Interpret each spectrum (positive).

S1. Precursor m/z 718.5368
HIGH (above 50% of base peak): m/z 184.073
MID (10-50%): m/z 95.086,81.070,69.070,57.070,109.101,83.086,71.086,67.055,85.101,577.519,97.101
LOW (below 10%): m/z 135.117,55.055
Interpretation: Ion formula C39H77NO8P+; adduct and structure open. Confidence 0.97. tR 6.6 min.
Assigned peaks: 55.055 C4H7+; 57.070 C4H9+; 67.055 C5H7+; 69.070 C5H9+; 71.086 C5H11+; 81.070 C6H9+; 83.086 C6H11+; 85.101 C6H13+; 95.086 C7H11+; 97.101 C7H13+; 109.101 C8H13+; 135.117 C10H15+; 184.073 C5H15NO4P+; 577.519 C37H69O4+

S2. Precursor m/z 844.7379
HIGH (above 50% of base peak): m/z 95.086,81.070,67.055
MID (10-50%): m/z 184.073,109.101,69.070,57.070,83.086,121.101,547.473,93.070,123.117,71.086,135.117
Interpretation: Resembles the [M+NH4]+ spectrum of TG 54:5 (m/z 898.7858); the precursor differs by -C4H6. So [M+NH4]+ of C53H94O6. The scaffold is a hypothesis. tR 6.8 min.
Assigned peaks: 57.070 C4H9+; 67.055 C5H7+; 69.070 C5H9+; 81.070 C6H9+; 83.086 C6H11+; 93.070 C7H9+; 95.086 C7H11+; 109.101 C8H13+; 121.101 C9H13+; 123.117 C9H15+; 135.117 C10H15+; 547.473 C35H63O4+

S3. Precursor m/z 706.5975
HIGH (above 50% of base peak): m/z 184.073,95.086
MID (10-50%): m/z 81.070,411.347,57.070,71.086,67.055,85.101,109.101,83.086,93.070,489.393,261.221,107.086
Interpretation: Formula only (level 4): ion C43H80NO6+; adduct uncertain. tR 7.0 min.
Assigned peaks: 57.070 C4H9+; 67.055 C5H7+; 71.086 C5H11+; 81.070 C6H9+; 83.086 C6H11+; 85.101 C6H13+; 93.070 C7H9+; 95.086 C7H11+; 107.086 C8H11+; 109.101 C8H13+; 184.073 C9H12O4+•; 261.221 C18H29O+; 411.347 C25H47O4+; 489.393 C31H53O4+

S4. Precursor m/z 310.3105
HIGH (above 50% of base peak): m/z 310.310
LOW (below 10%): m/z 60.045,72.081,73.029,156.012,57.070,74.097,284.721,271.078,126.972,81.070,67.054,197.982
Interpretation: Ion formula C20H40NO+; adduct and structure open. Confidence 0.97. tR 7.1 min.
Assigned peaks: 57.070 C4H9+; 60.045 C2H6NO+; 67.054 C5H7+; 72.081 C4H10N+; 74.097 C4H12N+; 81.070 C6H9+; 310.310 C20H40NO+ (precursor)

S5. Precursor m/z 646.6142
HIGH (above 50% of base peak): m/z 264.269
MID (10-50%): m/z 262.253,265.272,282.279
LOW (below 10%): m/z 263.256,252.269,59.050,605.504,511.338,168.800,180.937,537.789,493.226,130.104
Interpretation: Fragments are those of a ceramide. Mass fits Cer 18:1;O2/24:2, C42H79NO3, as [M+H]+. Double-bond positions are not determined. tR 7.4 min.
Assigned peaks: 59.050 C3H7O+; 252.269 C17H34N+; 262.253 C18H32N+; 264.269 C18H34N+; 282.279 C18H36NO+

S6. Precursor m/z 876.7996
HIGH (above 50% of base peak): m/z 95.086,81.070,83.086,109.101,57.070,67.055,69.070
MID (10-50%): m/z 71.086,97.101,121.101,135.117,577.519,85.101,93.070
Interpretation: Likely formula C55H102O6 ([M+NH4]+, ion C55H106NO6+). Class: Glycerolipids. Confidence 0.98. tR 8.2 min.
Assigned peaks: 57.070 C4H9+; 67.055 C5H7+; 69.070 C5H9+; 71.086 C5H11+; 81.070 C6H9+; 83.086 C6H11+; 85.101 C6H13+; 93.070 C7H9+; 95.086 C7H11+; 97.101 C7H13+; 109.101 C8H13+; 121.101 C9H13+; 135.117 C10H15+; 577.519 C37H69O4+

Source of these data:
Source: Homo sapiens
Instrument: Q Exactive
Material: human milk
Repository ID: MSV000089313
